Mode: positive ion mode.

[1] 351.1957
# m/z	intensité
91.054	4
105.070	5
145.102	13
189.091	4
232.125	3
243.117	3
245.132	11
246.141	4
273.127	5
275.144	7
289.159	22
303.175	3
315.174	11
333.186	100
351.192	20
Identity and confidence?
Ion formula C23H27O3+; adduct and structure open. Retention time: 1088 s.
Fragment ions: m/z 351.192 C23H27O3+ (precursor); m/z 333.186 C23H25O2+; m/z 289.159 C21H21O+; m/z 275.144 C20H19O+; m/z 245.132 C19H17+; m/z 189.091 C12H13O2+; m/z 145.102 C11H13+; m/z 105.070 C8H9+

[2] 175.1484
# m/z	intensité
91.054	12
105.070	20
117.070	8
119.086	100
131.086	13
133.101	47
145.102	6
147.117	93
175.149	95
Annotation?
Ion formula C13H19+; adduct and structure open. Retention time: 1077 s.
Fragment ions: m/z 175.149 C13H19+ (precursor); m/z 147.117 C11H15+; m/z 145.102 C11H13+; m/z 133.101 C10H13+; m/z 131.086 C10H11+; m/z 119.086 C9H11+; m/z 117.070 C9H9+; m/z 105.070 C8H9+; m/z 91.054 C7H7+

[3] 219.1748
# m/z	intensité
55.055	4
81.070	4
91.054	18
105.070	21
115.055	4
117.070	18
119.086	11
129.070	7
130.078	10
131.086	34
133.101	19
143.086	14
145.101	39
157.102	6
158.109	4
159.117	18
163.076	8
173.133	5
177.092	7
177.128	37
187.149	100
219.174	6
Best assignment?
Ion formula C15H23O+; adduct and structure open. Retention time: 1075 s.
Fragment ions: m/z 219.174 C15H23O+ (precursor); m/z 187.149 C14H19+; m/z 177.128 C12H17O+; m/z 173.133 C13H17+; m/z 159.117 C12H15+; m/z 157.102 C12H13+; m/z 145.101 C11H13+; m/z 133.101 C10H13+; m/z 131.086 C10H11+; m/z 130.078 C10H10+•; m/z 119.086 C9H11+; m/z 117.070 C9H9+; m/z 105.070 C8H9+; m/z 91.054 C7H7+; m/z 81.070 C6H9+

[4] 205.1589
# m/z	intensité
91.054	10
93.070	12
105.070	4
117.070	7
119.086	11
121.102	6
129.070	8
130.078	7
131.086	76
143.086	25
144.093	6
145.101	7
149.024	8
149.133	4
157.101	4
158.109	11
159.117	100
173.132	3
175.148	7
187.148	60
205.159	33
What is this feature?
Ion formula C14H21O+; adduct and structure open. Retention time: 1060 s.
Fragment ions: m/z 205.159 C14H21O+ (precursor); m/z 187.148 C14H19+; m/z 175.148 C13H19+; m/z 159.117 C12H15+; m/z 158.109 C12H14+•; m/z 145.101 C11H13+; m/z 143.086 C11H11+; m/z 131.086 C10H11+; m/z 121.102 C9H13+; m/z 119.086 C9H11+; m/z 117.070 C9H9+; m/z 105.070 C8H9+; m/z 93.070 C7H9+; m/z 91.054 C7H7+

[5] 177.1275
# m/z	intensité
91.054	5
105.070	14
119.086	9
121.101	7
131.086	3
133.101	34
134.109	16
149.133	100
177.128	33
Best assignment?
Ion formula C12H17O+; adduct and structure open. Retention time: 1094 s.
Fragment ions: m/z 177.128 C12H17O+ (precursor); m/z 149.133 C11H17+; m/z 134.109 C10H14+•; m/z 133.101 C10H13+; m/z 121.101 C9H13+; m/z 119.086 C9H11+; m/z 105.070 C8H9+; m/z 91.054 C7H7+

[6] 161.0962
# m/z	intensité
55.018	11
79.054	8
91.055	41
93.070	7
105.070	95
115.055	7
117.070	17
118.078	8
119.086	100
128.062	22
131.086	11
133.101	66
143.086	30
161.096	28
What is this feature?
Ion formula C11H13O+; adduct and structure open. Retention time: 1093 s.
Fragment ions: m/z 161.096 C11H13O+ (precursor); m/z 143.086 C11H11+; m/z 133.101 C10H13+; m/z 131.086 C10H11+; m/z 128.062 C10H8+•; m/z 119.086 C9H11+; m/z 117.070 C9H9+; m/z 115.055 C9H7+; m/z 105.070 C8H9+; m/z 93.070 C7H9+; m/z 91.055 C7H7+; m/z 79.054 C6H7+; m/z 55.018 C3H3O+

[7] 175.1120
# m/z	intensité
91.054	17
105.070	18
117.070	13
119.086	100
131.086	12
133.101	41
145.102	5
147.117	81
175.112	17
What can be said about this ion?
Ion formula C12H15O+; adduct and structure open. Retention time: 1076 s.
Fragment ions: m/z 175.112 C12H15O+ (precursor); m/z 147.117 C11H15+; m/z 145.102 C11H13+; m/z 133.101 C10H13+; m/z 131.086 C10H11+; m/z 119.086 C9H11+; m/z 117.070 C9H9+; m/z 105.070 C8H9+; m/z 91.054 C7H7+

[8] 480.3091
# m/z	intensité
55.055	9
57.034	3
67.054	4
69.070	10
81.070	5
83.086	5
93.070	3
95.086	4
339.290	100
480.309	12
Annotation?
LPE 18:1, C23H46NO7P, [M+H]+; lysophosphatidylethanolamine by its class-specific fragments. The chain is known only by its carbons and double bonds. Retention time: 1091 s.
Fragment ions: m/z 480.309 C23H47NO7P+ (precursor); m/z 339.290 C21H39O3+; m/z 83.086 C6H11+; m/z 81.070 C6H9+; m/z 69.070 C5H9+; m/z 55.055 C4H7+

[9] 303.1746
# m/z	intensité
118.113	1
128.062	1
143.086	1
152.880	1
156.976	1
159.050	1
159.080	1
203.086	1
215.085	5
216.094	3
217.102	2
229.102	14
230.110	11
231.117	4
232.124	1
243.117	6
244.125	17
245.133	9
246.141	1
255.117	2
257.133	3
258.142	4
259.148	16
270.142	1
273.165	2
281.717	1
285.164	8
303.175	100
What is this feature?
Ion formula C22H23O+; adduct and structure open. Retention time: 1092 s.
Fragment ions: m/z 303.175 C22H23O+ (precursor); m/z 285.164 C22H21+; m/z 273.165 C21H21+; m/z 259.148 C20H19+; m/z 257.133 C20H17+; m/z 255.117 C20H15+; m/z 245.133 C19H17+; m/z 244.125 C19H16+•; m/z 243.117 C19H15+; m/z 231.117 C18H15+; m/z 230.110 C18H14+•; m/z 229.102 C18H13+; m/z 217.102 C17H13+; m/z 216.094 C17H12+•; m/z 215.085 C17H11+; m/z 203.086 C16H11+; m/z 159.080 C11H11O+; m/z 143.086 C11H11+

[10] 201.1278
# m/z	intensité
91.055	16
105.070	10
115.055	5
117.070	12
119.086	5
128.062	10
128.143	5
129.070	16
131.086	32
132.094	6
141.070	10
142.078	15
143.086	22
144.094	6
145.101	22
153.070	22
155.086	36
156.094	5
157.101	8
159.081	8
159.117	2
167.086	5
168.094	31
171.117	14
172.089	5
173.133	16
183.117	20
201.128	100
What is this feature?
Ion formula C14H17O+; adduct and structure open. Retention time: 1076 s.
Fragment ions: m/z 201.128 C14H17O+ (precursor); m/z 183.117 C14H15+; m/z 173.133 C13H17+; m/z 172.089 C12H12O+•; m/z 171.117 C13H15+; m/z 168.094 C13H12+•; m/z 167.086 C13H11+; m/z 159.117 C12H15+; m/z 159.081 C11H11O+; m/z 157.101 C12H13+; m/z 156.094 C12H12+•; m/z 155.086 C12H11+; m/z 153.070 C12H9+; m/z 145.101 C11H13+; m/z 144.094 C11H12+•; m/z 143.086 C11H11+; m/z 142.078 C11H10+•; m/z 141.070 C11H9+; m/z 132.094 C10H12+•; m/z 131.086 C10H11+; m/z 129.070 C10H9+; m/z 128.062 C10H8+•; m/z 119.086 C9H11+; m/z 117.070 C9H9+; m/z 115.055 C9H7+; m/z 105.070 C8H9+; m/z 91.055 C7H7+

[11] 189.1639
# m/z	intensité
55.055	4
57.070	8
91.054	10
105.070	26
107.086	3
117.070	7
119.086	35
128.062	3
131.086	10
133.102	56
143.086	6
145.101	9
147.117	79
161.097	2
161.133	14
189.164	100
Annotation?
Ion formula C14H21+; adduct and structure open. Retention time: 1097 s.
Fragment ions: m/z 189.164 C14H21+ (precursor); m/z 161.133 C12H17+; m/z 147.117 C11H15+; m/z 145.101 C11H13+; m/z 133.102 C10H13+; m/z 131.086 C10H11+; m/z 119.086 C9H11+; m/z 117.070 C9H9+; m/z 105.070 C8H9+; m/z 91.054 C7H7+; m/z 57.070 C4H9+; m/z 55.055 C4H7+
Structure candidates for C14H22O [M+H-H2O]+, most likely first: 0.35 2,6-Di-tert-butylphenol, CC(C)(C)c1cccc(C(C)(C)C)c1O; 0.65 something else

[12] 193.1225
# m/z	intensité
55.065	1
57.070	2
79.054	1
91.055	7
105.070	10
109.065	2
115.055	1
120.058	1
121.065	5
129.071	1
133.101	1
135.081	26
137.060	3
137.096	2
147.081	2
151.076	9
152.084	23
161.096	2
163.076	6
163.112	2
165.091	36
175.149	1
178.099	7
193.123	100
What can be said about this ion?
Ion formula C12H17O2+; adduct and structure open. Retention time: 1073 s.
Fragment ions: m/z 193.123 C12H17O2+ (precursor); m/z 178.099 C11H14O2+•; m/z 165.091 C10H13O2+; m/z 163.112 C11H15O+; m/z 163.076 C10H11O2+; m/z 161.096 C11H13O+; m/z 152.084 C9H12O2+•; m/z 151.076 C9H11O2+; m/z 147.081 C10H11O+; m/z 137.096 C9H13O+; m/z 137.060 C8H9O2+; m/z 135.081 C9H11O+; m/z 121.065 C8H9O+; m/z 109.065 C7H9O+; m/z 105.070 C8H9+; m/z 91.055 C7H7+; m/z 57.070 C4H9+
Structure candidates for C12H16O2 [M+H]+, most likely first: 0.15 1,3-dimethoxy-2-methyl-5-prop-2-enylbenzene, C=CCc1cc(OC)c(C)c(OC)c1; 0.05 1,4-dimethoxy-2-methyl-5-prop-2-enylbenzene, C=CCc1cc(OC)c(C)cc1OC; 0.04 1,5-dimethoxy-3-methyl-2-prop-2-enylbenzene, C=CCc1c(C)cc(OC)cc1OC; 0.03 1,3-dimethoxy-5-methyl-2-prop-2-enylbenzene, C=CCc1c(OC)cc(C)cc1OC; 0.73 something else

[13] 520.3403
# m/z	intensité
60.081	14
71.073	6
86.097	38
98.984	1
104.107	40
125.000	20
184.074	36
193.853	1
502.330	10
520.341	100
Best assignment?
Level 3: LPC 18:2 | C26H50NO7P | [M+H]+. The chain is known only by its carbons and double bonds. Retention time: 1071 s.
Fragment ions: m/z 520.341 C26H51NO7P+ (precursor); m/z 502.330 C26H49NO6P+; m/z 184.074 C5H15NO4P+; m/z 125.000 C2H6O4P+; m/z 104.107 C5H14NO+; m/z 86.097 C5H12N+; m/z 60.081 C3H10N+

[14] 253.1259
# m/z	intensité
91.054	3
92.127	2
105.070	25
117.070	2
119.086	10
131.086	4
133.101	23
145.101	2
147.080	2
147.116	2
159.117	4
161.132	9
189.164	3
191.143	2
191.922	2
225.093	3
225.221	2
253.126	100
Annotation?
Ion formula C14H21O2S+; adduct and structure open. Retention time: 1066 s.
Fragment ions: m/z 253.126 C14H21O2S+ (precursor); m/z 191.143 C13H19O+; m/z 189.164 C14H21+; m/z 161.132 C12H17+; m/z 159.117 C12H15+; m/z 147.116 C11H15+; m/z 147.080 C10H11O+; m/z 145.101 C11H13+; m/z 133.101 C10H13+; m/z 131.086 C10H11+; m/z 119.086 C9H11+; m/z 117.070 C9H9+; m/z 105.070 C8H9+; m/z 91.054 C7H7+

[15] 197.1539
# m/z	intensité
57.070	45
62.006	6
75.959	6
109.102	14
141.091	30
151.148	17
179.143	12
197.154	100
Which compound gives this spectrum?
Likely formula C12H20O2 ([M+H]+, ion C12H21O2+). Retention time: 1085 s.
Fragment ions: m/z 197.154 C12H21O2+ (precursor); m/z 179.143 C12H19O+; m/z 151.148 C11H19+; m/z 141.091 C8H13O2+; m/z 109.102 C8H13+; m/z 57.070 C4H9+
Structure candidates for C12H20O2 [M+H]+, most likely first: 0.04 3,4,5-Trimethyl-5-pentyl-5H-furan-2-one, CCCCCC1(C)OC(=O)C(C)=C1C; 0.04 5-(2,2-dimethylpropyl)-2,2,4-trimethylfuran-3-one, CC1=C(CC(C)(C)C)OC(C)(C)C1=O; 0.03 2,4-ditert-butyl-2H-furan-5-one, CC(C)(C)C1=CC(C(C)(C)C)OC1=O; 0.03 2,3-ditert-butyl-2H-furan-5-one, CC(C)(C)C1=CC(=O)OC1C(C)(C)C; 0.86 something else

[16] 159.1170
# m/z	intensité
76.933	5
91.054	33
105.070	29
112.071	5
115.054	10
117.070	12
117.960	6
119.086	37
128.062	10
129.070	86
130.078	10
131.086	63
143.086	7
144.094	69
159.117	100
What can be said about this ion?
Ion formula C12H15+; adduct and structure open. Retention time: 1097 s.
Fragment ions: m/z 159.117 C12H15+ (precursor); m/z 144.094 C11H12+•; m/z 143.086 C11H11+; m/z 131.086 C10H11+; m/z 130.078 C10H10+•; m/z 129.070 C10H9+; m/z 119.086 C9H11+; m/z 117.070 C9H9+; m/z 115.054 C9H7+; m/z 105.070 C8H9+; m/z 91.054 C7H7+

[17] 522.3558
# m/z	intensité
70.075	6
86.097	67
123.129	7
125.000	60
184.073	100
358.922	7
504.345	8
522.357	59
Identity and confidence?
Ion formula C26H53NO7P+; adduct and structure open. Retention time: 1095 s.
Fragment ions: m/z 522.357 C26H53NO7P+ (precursor); m/z 504.345 C26H51NO6P+; m/z 184.073 C5H15NO4P+; m/z 125.000 C2H6O4P+; m/z 86.097 C5H12N+

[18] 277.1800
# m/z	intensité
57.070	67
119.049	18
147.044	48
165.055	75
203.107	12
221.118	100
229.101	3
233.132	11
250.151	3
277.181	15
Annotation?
Ion formula C17H25O3+; adduct and structure open. Retention time: 1069 s.
Fragment ions: m/z 277.181 C17H25O3+ (precursor); m/z 221.118 C13H17O3+; m/z 203.107 C13H15O2+; m/z 165.055 C9H9O3+; m/z 147.044 C9H7O2+; m/z 119.049 C8H7O+; m/z 57.070 C4H9+

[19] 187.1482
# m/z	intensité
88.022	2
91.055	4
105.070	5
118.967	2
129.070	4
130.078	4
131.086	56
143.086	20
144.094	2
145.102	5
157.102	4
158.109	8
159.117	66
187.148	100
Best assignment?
Ion formula C14H19+; adduct and structure open. Retention time: 1057 s.
Fragment ions: m/z 187.148 C14H19+ (precursor); m/z 159.117 C12H15+; m/z 158.109 C12H14+•; m/z 157.102 C12H13+; m/z 145.102 C11H13+; m/z 143.086 C11H11+; m/z 131.086 C10H11+; m/z 129.070 C10H9+; m/z 105.070 C8H9+; m/z 91.055 C7H7+

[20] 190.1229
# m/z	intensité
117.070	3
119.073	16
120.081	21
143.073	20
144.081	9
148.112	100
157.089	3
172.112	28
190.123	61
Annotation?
Likely formula C12H15NO ([M+H]+, ion C12H16NO+). Retention time: 1089 s.
Fragment ions: m/z 190.123 C12H16NO+ (precursor); m/z 172.112 C12H14N+; m/z 148.112 C10H14N+; m/z 144.081 C10H10N+; m/z 143.073 C10H9N+•; m/z 120.081 C8H10N+; m/z 119.073 C8H9N+•

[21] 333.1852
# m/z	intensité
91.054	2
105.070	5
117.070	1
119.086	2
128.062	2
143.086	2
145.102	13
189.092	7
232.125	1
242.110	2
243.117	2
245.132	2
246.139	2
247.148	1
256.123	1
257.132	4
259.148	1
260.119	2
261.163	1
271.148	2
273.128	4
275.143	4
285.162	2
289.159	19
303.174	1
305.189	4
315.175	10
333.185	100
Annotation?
Ion formula C23H25O2+; adduct and structure open. Retention time: 1088 s.
Fragment ions: m/z 333.185 C23H25O2+ (precursor); m/z 315.175 C23H23O+; m/z 303.174 C22H23O+; m/z 289.159 C21H21O+; m/z 275.143 C20H19O+; m/z 273.128 C20H17O+; m/z 261.163 C20H21+; m/z 259.148 C20H19+; m/z 257.132 C20H17+; m/z 245.132 C19H17+; m/z 243.117 C19H15+; m/z 189.092 C12H13O2+; m/z 145.102 C11H13+; m/z 143.086 C11H11+; m/z 128.062 C10H8+•; m/z 119.086 C9H11+; m/z 117.070 C9H9+; m/z 105.070 C8H9+; m/z 91.054 C7H7+

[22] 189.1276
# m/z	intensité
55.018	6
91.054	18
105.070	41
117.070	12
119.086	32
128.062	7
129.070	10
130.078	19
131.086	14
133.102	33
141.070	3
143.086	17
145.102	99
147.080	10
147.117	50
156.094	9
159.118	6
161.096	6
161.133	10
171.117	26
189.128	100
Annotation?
Ion formula C13H17O+; adduct and structure open. Retention time: 1065 s.
Fragment ions: m/z 189.128 C13H17O+ (precursor); m/z 171.117 C13H15+; m/z 161.133 C12H17+; m/z 161.096 C11H13O+; m/z 159.118 C12H15+; m/z 147.117 C11H15+; m/z 147.080 C10H11O+; m/z 145.102 C11H13+; m/z 143.086 C11H11+; m/z 133.102 C10H13+; m/z 131.086 C10H11+; m/z 130.078 C10H10+•; m/z 129.070 C10H9+; m/z 119.086 C9H11+; m/z 117.070 C9H9+; m/z 105.070 C8H9+; m/z 91.054 C7H7+; m/z 55.018 C3H3O+

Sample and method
Species: Camellia sinensis
Acquired on: Thermo Q-Exactive Focus
Material: dark tea leaves
Project: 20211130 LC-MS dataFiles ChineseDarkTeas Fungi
